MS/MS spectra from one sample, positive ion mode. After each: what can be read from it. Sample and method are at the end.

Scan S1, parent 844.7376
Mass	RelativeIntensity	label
844.7384	100	C53H98NO6+ precursor
841.9907	3
827.7149	12	C53H95O6+ (NH3 lost)
786.6071	7
659.5933	3
601.5201	4	C39H69O4+
599.5062	29	C39H67O4+
575.4965	5
573.4916	8	C37H65O4+
571.4789	2
549.4893	4	C35H65O4+
547.4732	55	C35H63O4+
545.4579	4	C35H61O4+
186.0779	5
185.0758	13
184.0726	51
Assignment: Lipid: TG 50:4 (C53H94O6, [M+NH4]+). Retention time: 8.0 min.

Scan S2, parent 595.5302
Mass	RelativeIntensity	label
595.5324	52	C37H71O5+ precursor
577.5204	100	C37H69O4+ (H2O lost)
339.2904	46	C21H39O3+
313.2748	54	C19H37O3+
265.2525	4
239.2376	4	C16H31O+
Assignment: Best ion formula, uncertain: C37H71O5+. Retention time: 8.0 min.

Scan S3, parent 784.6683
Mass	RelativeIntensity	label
784.6703	57	C46H90NO8+ precursor
766.6603	100	C46H88NO7+ (H2O lost)
725.5035	5
643.5984	26
622.6172	7	C40H80NO3+ (C6H10O5 lost)
604.6030	44	C40H78NO2+ (C6H12O6 lost)
601.5214	4
586.5911	12	C40H76NO+ (C6H14O7 lost)
579.5298	4
264.2692	23	C18H34N+
184.0737	17	C9H12O4+•
Assignment: C46H90NO8+; most likely C46H89NO8 as [M+H]+. No structure assigned. Likely class: Sphingolipids. (p = 0.99). Retention time: 7.9 min.

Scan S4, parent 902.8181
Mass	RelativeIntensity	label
902.8192	100	C57H108NO6+ precursor
885.7921	5	C57H105O6+ (NH3 lost)
605.5507	14	C39H73O4+
604.5406	5
603.5353	65	C39H71O4+
602.5255	8	C39H70O4+•
601.5204	14	C39H69O4+
Assignment: Lipid: TG 54:3 (C57H104O6, [M+NH4]+). Retention time: 7.9 min.

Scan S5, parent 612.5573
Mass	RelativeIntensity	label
612.5574	16	C37H74NO5+ precursor
595.5314	13	C37H71O5+ (NH3 lost)
577.5201	100	C37H69O4+ (H2O + NH3 lost)
339.2906	91	C21H39O3+
313.2750	92	C19H37O3+
265.2532	4	C18H33O+
239.2373	4
Assignment: diacylglycerol; DG 16:0_18:1; C37H70O5; [M+NH4]+. Retention time: 8.0 min.

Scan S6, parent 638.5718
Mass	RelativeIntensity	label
638.5743	33	C39H76NO5+ precursor
621.5458	9	C39H73O5+ (NH3 lost)
603.5367	79	C39H71O4+ (H2O + NH3 lost)
339.2907	100	C21H39O3+
Assignment: Head-group and chain ions give diacylglycerol: DG 18:1_18:1, C39H72O5, [M+NH4]+. Retention time: 8.0 min.

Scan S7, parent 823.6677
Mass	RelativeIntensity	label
823.6691	100	C46H93N2NaO6P+ precursor
821.0594	1
764.5953	30	C43H84NNaO6P+ (C3H9N lost)
640.6008	15
Assignment: [M+Na]+ of SM 41:1;O2, C46H93N2O6P. (p = 0.93). Retention time: 8.0 min.

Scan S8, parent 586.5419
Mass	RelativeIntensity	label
586.5433	18	C35H72NO5+ precursor
569.5170	5	C35H69O5+ (NH3 lost)
551.5036	78	C35H67O4+ (H2O + NH3 lost)
313.2741	100	C19H37O3+
Assignment: DG 16:0_16:0, C35H68O5, [M+NH4]+; diacylglycerol by its class-specific fragments. Retention time: 7.9 min.

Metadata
Study organism: Homo sapiens/Rattus norvegicus
Method: QTOF positive mode
Project: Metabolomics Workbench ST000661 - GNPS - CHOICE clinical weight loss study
